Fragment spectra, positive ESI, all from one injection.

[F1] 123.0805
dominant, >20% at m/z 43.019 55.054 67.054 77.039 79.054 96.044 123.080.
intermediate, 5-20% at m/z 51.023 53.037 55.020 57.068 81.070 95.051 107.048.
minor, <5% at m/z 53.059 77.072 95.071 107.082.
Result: C8H11O+; most likely C8H10O as [M+H]+. No structure assigned.
Fragment ions: 123.080 = C8H11O+ (precursor) | 81.070 = C6H9+ (loss of C2H2O) | 79.054 = C6H7+ (loss of C2H4O) | 77.039 = C6H5+ (loss of C2H6O) | 67.054 = C5H7+ (loss of C3H4O) | 55.054 = C4H7+ (loss of C4H4O) | 51.023 = C4H3+ (loss of C4H8O) | 43.019 = C2H3O+ (loss of C6H8)

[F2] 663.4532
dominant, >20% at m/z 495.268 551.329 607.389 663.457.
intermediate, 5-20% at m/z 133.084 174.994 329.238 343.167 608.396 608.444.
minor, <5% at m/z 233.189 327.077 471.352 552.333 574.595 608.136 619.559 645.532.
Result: C42H63O4P, [M+H]+: Tris(2,4-di-tert-butylphenyl)phosphate or an isomer (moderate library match). CC(C)(C)c1ccc(OP(=O)(Oc2ccc(C(C)(C)C)cc2C(C)(C)C)Oc2ccc(C(C)(C)C)cc2C(C)(C)C)c(C(C)(C)C)c1.
Fragment ions: 663.457 = C42H64O4P+ (precursor) | 608.396 = C38H57O4P+• | 607.389 = C38H56O4P+ (loss of C4H8) | 551.329 = C34H48O4P+ | 495.268 = C30H40O4P+ | 327.077 = C18H16O4P+

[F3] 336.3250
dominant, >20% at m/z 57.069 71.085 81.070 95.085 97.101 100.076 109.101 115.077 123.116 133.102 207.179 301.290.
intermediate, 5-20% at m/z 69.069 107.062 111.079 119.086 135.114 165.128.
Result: Ion formula probably C22H42NO+.
Fragment ions: 301.290 = C22H37+ (loss of H2O + NH3) | 165.128 = C11H17O+ | 133.102 = C10H13+ | 123.116 = C9H15+ | 111.079 = C7H11O+ | 109.101 = C8H13+ | 100.076 = C5H10NO+ | 97.101 = C7H13+ | 95.085 = C7H11+ | 81.070 = C6H9+ | 71.085 = C5H11+ | 69.069 = C5H9+ | 57.069 = C4H9+

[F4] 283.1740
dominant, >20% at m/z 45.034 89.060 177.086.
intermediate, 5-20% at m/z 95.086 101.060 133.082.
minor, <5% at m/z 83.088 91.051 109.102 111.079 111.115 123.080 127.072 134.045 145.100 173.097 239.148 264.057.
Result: C12H26O7, seen as [M+H]+; assigned to Hexaethylene glycol, OCCOCCOCCOCCOCCOCCO. Class: Organooxygen compounds.
Fragment ions: 101.060 = C5H9O2+ | 95.086 = C7H11+ | 89.060 = C4H9O2+ | 45.034 = C2H5O+
Possible structures for C12H26O7 [M+H]+ (probability): Hexaethylene glycol, OCCOCCOCCOCCOCCOCCO 0.93 | something else 0.07

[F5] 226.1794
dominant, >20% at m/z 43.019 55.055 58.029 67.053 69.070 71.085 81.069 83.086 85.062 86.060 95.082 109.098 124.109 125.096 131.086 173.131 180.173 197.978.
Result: C13H24NO2+; most likely C13H23NO2 as [M+H]+. No structure assigned.
Fragment ions: 180.173 = C12H22N+ (loss of CH2O2) | 131.086 = C10H11+ (loss of C3H13NO2) | 125.096 = C8H13O+ | 86.060 = C4H8NO+ | 83.086 = C6H11+ | 81.069 = C6H9+ | 71.085 = C5H11+ | 69.070 = C5H9+ | 67.053 = C5H7+ | 58.029 = C2H4NO+ | 55.055 = C4H7+ | 43.019 = C2H3O+

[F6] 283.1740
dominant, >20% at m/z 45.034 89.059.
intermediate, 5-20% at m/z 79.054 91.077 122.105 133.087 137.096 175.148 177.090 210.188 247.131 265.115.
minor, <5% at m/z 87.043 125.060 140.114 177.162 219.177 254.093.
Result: C12H26O7, seen as [M+H]+; assigned to Hexaethylene glycol, OCCOCCOCCOCCOCCOCCO. Class: Organooxygen compounds.
Fragment ions: 137.096 = C9H13O+ | 133.087 = C6H13O3+ | 89.059 = C4H9O2+ | 79.054 = C6H7+ | 45.034 = C2H5O+
Possible structures for C12H26O7 [M+H]+ (probability): Hexaethylene glycol, OCCOCCOCCOCCOCCOCCO 0.92 | something else 0.08

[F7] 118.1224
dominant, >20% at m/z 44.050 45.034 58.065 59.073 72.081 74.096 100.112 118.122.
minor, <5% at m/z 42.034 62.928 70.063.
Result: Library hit: N,N-Diethylethanolamine; C6H15NO; [M+H]+; CCN(CC)CCO.
Fragment ions: 118.122 = C6H16NO+ (precursor) | 100.112 = C6H14N+ (loss of H2O) | 74.096 = C4H12N+ (loss of C2H4O) | 72.081 = C4H10N+ (loss of C2H6O) | 58.065 = C3H8N+ (loss of C3H8O) | 45.034 = C2H5O+ (loss of C4H11N) | 44.050 = C2H6N+ (loss of C4H10O)

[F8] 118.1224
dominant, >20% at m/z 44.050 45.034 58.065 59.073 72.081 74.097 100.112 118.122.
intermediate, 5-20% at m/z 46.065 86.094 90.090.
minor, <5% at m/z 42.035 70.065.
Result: [M+H]+ of C6H15NO. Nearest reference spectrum N,N-Diethylethanolamine, CCN(CC)CCO; the fit is partial, so an isomer is as likely.
Fragment ions: 118.122 = C6H16NO+ (precursor) | 100.112 = C6H14N+ (loss of H2O) | 74.097 = C4H12N+ (loss of C2H4O) | 72.081 = C4H10N+ (loss of C2H6O) | 70.065 = C4H8N+ (loss of C2H8O) | 58.065 = C3H8N+ (loss of C3H8O) | 46.065 = C2H8N+ (loss of C4H8O) | 45.034 = C2H5O+ (loss of C4H11N) | 44.050 = C2H6N+ (loss of C4H10O)

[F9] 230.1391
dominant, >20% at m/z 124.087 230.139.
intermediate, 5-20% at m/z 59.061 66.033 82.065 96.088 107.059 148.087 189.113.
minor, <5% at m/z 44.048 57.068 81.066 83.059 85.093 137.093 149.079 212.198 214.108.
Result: Ion formula C12H16N5+; adduct and structure open.
Fragment ions: 230.139 = C12H16N5+ (precursor) | 214.108 = C11H12N5+ (loss of CH4) | 189.113 = C10H13N4+ (loss of C2H3N) | 148.087 = C8H10N3+ (loss of C4H6N2) | 124.087 = C6H10N3+ | 83.059 = C4H7N2+ | 82.065 = C5H8N+ | 66.033 = C4H4N+ | 59.061 = C2H7N2+

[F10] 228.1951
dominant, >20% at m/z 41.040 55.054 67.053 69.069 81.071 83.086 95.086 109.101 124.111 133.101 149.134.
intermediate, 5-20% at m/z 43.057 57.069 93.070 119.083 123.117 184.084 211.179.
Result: Ion formula C13H26NO2+; adduct and structure open.
Fragment ions: 133.101 = C10H13+ (loss of C3H13NO2) | 124.111 = C8H14N+ | 123.117 = C9H15+ | 109.101 = C8H13+ | 95.086 = C7H11+ | 93.070 = C7H9+ | 83.086 = C6H11+ | 81.071 = C6H9+ | 69.069 = C5H9+ | 67.053 = C5H7+ | 57.069 = C4H9+ | 55.054 = C4H7+

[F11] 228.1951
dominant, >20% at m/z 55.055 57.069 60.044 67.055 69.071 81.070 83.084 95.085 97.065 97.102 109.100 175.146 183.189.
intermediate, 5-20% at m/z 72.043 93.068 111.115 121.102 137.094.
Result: Ion formula C13H26NO2+; adduct and structure open.
Fragment ions: 121.102 = C9H13+ | 109.100 = C8H13+ | 97.102 = C7H13+ | 97.065 = C6H9O+ | 95.085 = C7H11+ | 81.070 = C6H9+ | 72.043 = C3H6NO+ | 67.055 = C5H7+ | 60.044 = C2H6NO+ | 57.069 = C4H9+ | 55.055 = C4H7+
Possible structures for C13H25NO2 [M+H]+ (probability): 13-aminotridec-8-enoic acid, NCCCCC=CCCCCCCC(=O)O 0.23 | 12-oxotridecanamide, CC(=O)CCCCCCCCCCC(N)=O 0.17 | something else 0.60

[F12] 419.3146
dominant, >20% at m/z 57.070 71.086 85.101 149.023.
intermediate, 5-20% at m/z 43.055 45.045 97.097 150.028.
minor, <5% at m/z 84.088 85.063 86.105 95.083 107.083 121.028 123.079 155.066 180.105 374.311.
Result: C26H42O4, seen as [M+H]+. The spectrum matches Bis(3,5,5-trimethylhexyl) phthalate, CC(CCOC(=O)c1ccccc1C(=O)OCCC(C)CC(C)(C)C)CC(C)(C)C (MSI level 2). Could also be Diisononyl phthalate (CC(C)CCCCCCOC(=O)c1ccccc1C(=O)OCCCCCCC(C)C).
Fragment ions: 149.023 = C8H5O3+ | 85.101 = C6H13+ | 71.086 = C5H11+ | 57.070 = C4H9+ | 43.055 = C3H7+

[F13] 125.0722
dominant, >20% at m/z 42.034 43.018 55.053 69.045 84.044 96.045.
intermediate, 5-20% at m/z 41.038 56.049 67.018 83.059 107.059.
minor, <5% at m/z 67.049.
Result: Ion formula C6H9N2O+; adduct and structure open.
Fragment ions: 96.045 = C5H6NO+ (loss of CH3N) | 84.044 = C4H6NO+ (loss of C2H3N) | 69.045 = C3H5N2+ (loss of C3H4O) | 67.018 = C4H3O+ (loss of C2H6N2) | 56.049 = C3H6N+ (loss of C3H3NO) | 43.018 = C2H3O+ (loss of C4H6N2) | 42.034 = C2H4N+ (loss of C4H5NO) | 41.038 = C3H5+ (loss of C3H4N2O)

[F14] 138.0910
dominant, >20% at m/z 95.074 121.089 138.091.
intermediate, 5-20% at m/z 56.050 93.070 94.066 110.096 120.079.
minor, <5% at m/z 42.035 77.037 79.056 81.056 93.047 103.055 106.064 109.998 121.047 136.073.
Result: C8H12NO+; most likely C8H11NO as [M+H]+. No structure assigned.
Fragment ions: 138.091 = C8H12NO+ (precursor) | 121.089 = C8H11N+• | 120.079 = C8H10N+ (loss of H2O) | 110.096 = C7H12N+ (loss of CO) | 106.064 = C7H8N+ (loss of CH4O) | 103.055 = C8H7+ (loss of H2O + NH3) | 94.066 = C6H8N+ (loss of C2H4O) | 93.070 = C7H9+ (loss of CH3NO) | 56.050 = C3H6N+ (loss of C5H6O) | 42.035 = C2H4N+ (loss of C6H8O)
Possible structures (probability): 2,4,6-Trimethylpyridine 1-oxide, Cc1cc(C)[n+]([O-])c(C)c1 as [M+H]+ 0.25 | 1-hydroxy-2,4,5-trimethylpyridin-1-ium, Cc1cc(C)[n+](O)cc1C as [M]+ 0.13 | 1-hydroxy-2,3,6-trimethylpyridin-1-ium, Cc1ccc(C)[n+](O)c1C as [M]+ 0.09 | 1-hydroxy-2,3,4-trimethylpyridin-1-ium, Cc1cc[n+](O)c(C)c1C as [M]+ 0.07 | 2,3,5-trimethyl-1-oxidopyridin-1-ium, Cc1cc(C)c(C)[n+]([O-])c1 as [M+H]+ 0.04 | something else 0.42

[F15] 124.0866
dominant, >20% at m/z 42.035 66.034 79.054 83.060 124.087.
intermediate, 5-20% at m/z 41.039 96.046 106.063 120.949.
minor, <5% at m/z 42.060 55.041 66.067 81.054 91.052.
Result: Ion formula C6H10N3+; adduct and structure open.
Fragment ions: 124.087 = C6H10N3+ (precursor) | 83.060 = C4H7N2+ (loss of C2H3N) | 66.034 = C4H4N+ (loss of C2H6N2) | 42.035 = C2H4N+ (loss of C4H6N2) | 41.039 = C3H5+ (loss of C3H5N3)

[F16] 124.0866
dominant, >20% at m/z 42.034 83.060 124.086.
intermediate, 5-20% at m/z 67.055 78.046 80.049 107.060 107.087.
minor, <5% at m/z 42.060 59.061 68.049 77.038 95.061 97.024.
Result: Ion formula C6H10N3+; adduct and structure open.
Fragment ions: 124.086 = C6H10N3+ (precursor) | 107.060 = C6H7N2+ (loss of NH3) | 95.061 = C5H7N2+ (loss of CH3N) | 83.060 = C4H7N2+ (loss of C2H3N) | 80.049 = C5H6N+ (loss of CH4N2) | 67.055 = C5H7+ (loss of CH3N3) | 42.034 = C2H4N+ (loss of C4H6N2)

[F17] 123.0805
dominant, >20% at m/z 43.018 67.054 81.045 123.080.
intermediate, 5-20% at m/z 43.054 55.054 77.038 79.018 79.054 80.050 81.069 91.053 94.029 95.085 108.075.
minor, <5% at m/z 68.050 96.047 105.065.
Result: C8H11O+; most likely C8H10O as [M+H]+. No structure assigned.
Fragment ions: 123.080 = C8H11O+ (precursor) | 95.085 = C7H11+ (loss of CO) | 81.069 = C6H9+ (loss of C2H2O) | 79.054 = C6H7+ (loss of C2H4O) | 79.018 = C5H3O+ (loss of C3H8) | 77.038 = C6H5+ (loss of C2H6O) | 67.054 = C5H7+ (loss of C3H4O) | 55.054 = C4H7+ (loss of C4H4O) | 43.054 = C3H7+ (loss of C5H4O) | 43.018 = C2H3O+ (loss of C6H8)
Possible structures for C8H10O [M+H]+ (probability): 2,3-dimethylphenol, Cc1cccc(O)c1C 0.05 | 3,4-Xylenol, Cc1ccc(O)cc1C 0.05 | something else 0.90

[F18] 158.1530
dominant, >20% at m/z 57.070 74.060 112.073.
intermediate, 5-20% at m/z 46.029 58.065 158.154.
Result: C9H20NO+; most likely C9H19NO as [M+H]+. No structure assigned.
Fragment ions: 158.154 = C9H20NO+ (precursor) | 74.060 = C3H8NO+ (loss of C6H12) | 58.065 = C3H8N+ | 57.070 = C4H9+ | 46.029 = CH4NO+

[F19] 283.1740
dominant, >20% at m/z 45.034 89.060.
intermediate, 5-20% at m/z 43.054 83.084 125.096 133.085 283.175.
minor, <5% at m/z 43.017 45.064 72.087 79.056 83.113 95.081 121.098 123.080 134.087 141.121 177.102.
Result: C12H26O7, seen as [M+H]+; assigned to Hexaethylene glycol, OCCOCCOCCOCCOCCOCCO. Class: Organooxygen compounds.
Fragment ions: 283.175 = C12H27O7+ (precursor) | 133.085 = C6H13O3+ | 125.096 = C8H13O+ | 89.060 = C4H9O2+ | 83.084 = C6H11+ | 45.034 = C2H5O+ | 43.054 = C3H7+
Possible structures for C12H26O7 [M+H]+ (probability): Hexaethylene glycol, OCCOCCOCCOCCOCCOCCO 0.93 | something else 0.07

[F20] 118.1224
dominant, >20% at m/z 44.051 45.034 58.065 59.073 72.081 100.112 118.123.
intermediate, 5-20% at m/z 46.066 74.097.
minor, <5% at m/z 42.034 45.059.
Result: Level 2: N,N-Diethylethanolamine | C6H15NO | [M+H]+ | CCN(CC)CCO Isomers are not excluded. (Organic nitrogen compounds > Organonitrogen compounds).
Fragment ions: 118.123 = C6H16NO+ (precursor) | 100.112 = C6H14N+ (loss of H2O) | 74.097 = C4H12N+ (loss of C2H4O) | 72.081 = C4H10N+ (loss of C2H6O) | 58.065 = C3H8N+ (loss of C3H8O) | 46.066 = C2H8N+ (loss of C4H8O) | 45.034 = C2H5O+ (loss of C4H11N)

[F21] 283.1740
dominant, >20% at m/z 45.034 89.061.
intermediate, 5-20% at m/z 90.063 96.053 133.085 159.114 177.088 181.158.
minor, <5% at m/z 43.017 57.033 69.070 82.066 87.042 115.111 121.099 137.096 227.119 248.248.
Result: C12H26O7, seen as [M+H]+; assigned to Hexaethylene glycol, OCCOCCOCCOCCOCCOCCO.
Fragment ions: 133.085 = C6H13O3+ | 115.111 = C7H15O+ | 89.061 = C4H9O2+ | 69.070 = C5H9+ | 57.033 = C3H5O+ | 45.034 = C2H5O+ | 43.017 = C2H3O+
Possible structures for C12H26O7 [M+H]+ (probability): Hexaethylene glycol, OCCOCCOCCOCCOCCOCCO 0.93 | something else 0.07

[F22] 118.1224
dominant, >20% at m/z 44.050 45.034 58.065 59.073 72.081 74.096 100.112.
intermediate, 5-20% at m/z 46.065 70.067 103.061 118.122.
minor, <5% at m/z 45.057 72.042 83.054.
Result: N,N-Diethylethanolamine, C6H15NO, [M+H]+, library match (level 2). SMILES CCN(CC)CCO. Compound class: Organic nitrogen compounds > Organonitrogen compounds.
Fragment ions: 118.122 = C6H16NO+ (precursor) | 100.112 = C6H14N+ (loss of H2O) | 74.096 = C4H12N+ (loss of C2H4O) | 72.081 = C4H10N+ (loss of C2H6O) | 58.065 = C3H8N+ (loss of C3H8O) | 46.065 = C2H8N+ (loss of C4H8O) | 45.034 = C2H5O+ (loss of C4H11N) | 44.050 = C2H6N+ (loss of C4H10O)

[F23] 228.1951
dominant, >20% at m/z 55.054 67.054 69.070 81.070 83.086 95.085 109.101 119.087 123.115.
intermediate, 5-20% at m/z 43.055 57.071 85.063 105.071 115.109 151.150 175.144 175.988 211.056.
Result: Ion formula C13H26NO2+; adduct and structure open.
Fragment ions: 109.101 = C8H13+ | 105.071 = C8H9+ | 95.085 = C7H11+ | 83.086 = C6H11+ | 81.070 = C6H9+ | 69.070 = C5H9+ | 67.054 = C5H7+ | 57.071 = C4H9+ | 55.054 = C4H7+ | 43.055 = C3H7+

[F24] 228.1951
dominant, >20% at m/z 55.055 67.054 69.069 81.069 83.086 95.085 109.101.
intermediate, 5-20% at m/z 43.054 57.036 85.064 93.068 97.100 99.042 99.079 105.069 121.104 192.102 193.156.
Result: Ion formula C13H26NO2+; adduct and structure open.
Fragment ions: 109.101 = C8H13+ | 105.069 = C8H9+ | 99.079 = C6H11O+ | 97.100 = C7H13+ | 95.085 = C7H11+ | 85.064 = C5H9O+ | 83.086 = C6H11+ | 81.069 = C6H9+ | 69.069 = C5H9+ | 67.054 = C5H7+ | 55.055 = C4H7+ | 43.054 = C3H7+

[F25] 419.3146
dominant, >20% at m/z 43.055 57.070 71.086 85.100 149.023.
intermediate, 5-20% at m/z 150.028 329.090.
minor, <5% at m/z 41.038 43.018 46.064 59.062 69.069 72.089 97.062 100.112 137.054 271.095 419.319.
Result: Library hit: Bis(3,5,5-trimethylhexyl) phthalate; C26H42O4; [M+H]+; CC(CCOC(=O)c1ccccc1C(=O)OCCC(C)CC(C)(C)C)CC(C)(C)C. Alternative with the same formula: Maxacalcitol (C=C1C(=CC=C2CCCC3(C)C2CCC3C(C)OCCC(C)(C)O)CC(O)CC1O).
Fragment ions: 419.319 = C26H43O4+ (precursor) | 149.023 = C8H5O3+ | 85.100 = C6H13+ | 71.086 = C5H11+ | 57.070 = C4H9+ | 43.055 = C3H7+

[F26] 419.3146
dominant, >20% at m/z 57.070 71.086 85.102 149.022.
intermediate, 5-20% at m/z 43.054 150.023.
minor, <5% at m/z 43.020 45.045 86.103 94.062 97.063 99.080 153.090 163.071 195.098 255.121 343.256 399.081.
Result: C26H42O4, seen as [M+H]+. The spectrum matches Bis(3,5,5-trimethylhexyl) phthalate, O=C(OCCC(C)CC(C)(C)C)c1ccccc1C(=O)OCCC(C)CC(C)(C)C (MSI level 2). Regioisomers cannot be ruled out by MS2.
Fragment ions: 149.022 = C8H5O3+ | 85.102 = C6H13+ | 71.086 = C5H11+ | 57.070 = C4H9+ | 43.054 = C3H7+

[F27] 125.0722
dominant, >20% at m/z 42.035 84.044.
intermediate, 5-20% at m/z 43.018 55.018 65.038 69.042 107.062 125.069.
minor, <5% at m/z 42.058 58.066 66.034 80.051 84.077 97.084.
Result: Ion formula C6H9N2O+; adduct and structure open.
Fragment ions: 125.069 = C6H9N2O+ (precursor) | 84.044 = C4H6NO+ (loss of C2H3N) | 65.038 = C5H5+ (loss of CH4N2O) | 55.018 = C3H3O+ (loss of C3H6N2) | 43.018 = C2H3O+ (loss of C4H6N2) | 42.035 = C2H4N+ (loss of C4H5NO)

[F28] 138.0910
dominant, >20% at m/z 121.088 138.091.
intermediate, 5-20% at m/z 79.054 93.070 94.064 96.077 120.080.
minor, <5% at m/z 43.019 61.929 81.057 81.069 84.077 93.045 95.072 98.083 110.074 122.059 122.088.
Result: C8H12NO+; most likely C8H11NO as [M+H]+. No structure assigned.
Fragment ions: 138.091 = C8H12NO+ (precursor) | 122.059 = C7H8NO+ (loss of CH4) | 121.088 = C8H11N+• | 120.080 = C8H10N+ (loss of H2O) | 93.070 = C7H9+ (loss of CH3NO) | 81.069 = C6H9+ (loss of C2H3NO) | 79.054 = C6H7+ (loss of C2H5NO) | 43.019 = C2H3O+ (loss of C6H9N)

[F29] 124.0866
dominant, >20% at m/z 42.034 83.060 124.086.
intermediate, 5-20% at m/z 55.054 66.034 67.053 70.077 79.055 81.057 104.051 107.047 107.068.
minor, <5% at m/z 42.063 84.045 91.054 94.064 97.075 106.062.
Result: Ion formula C6H10N3+; adduct and structure open.
Fragment ions: 124.086 = C6H10N3+ (precursor) | 97.075 = C5H9N2+ (loss of HCN) | 83.060 = C4H7N2+ (loss of C2H3N) | 66.034 = C4H4N+ (loss of C2H6N2) | 55.054 = C4H7+ (loss of C2H3N3) | 42.034 = C2H4N+ (loss of C4H6N2)

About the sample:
Sample origin: Homo sapiens
Instrument: 6545 Q-TOF LC/MS
Dataset: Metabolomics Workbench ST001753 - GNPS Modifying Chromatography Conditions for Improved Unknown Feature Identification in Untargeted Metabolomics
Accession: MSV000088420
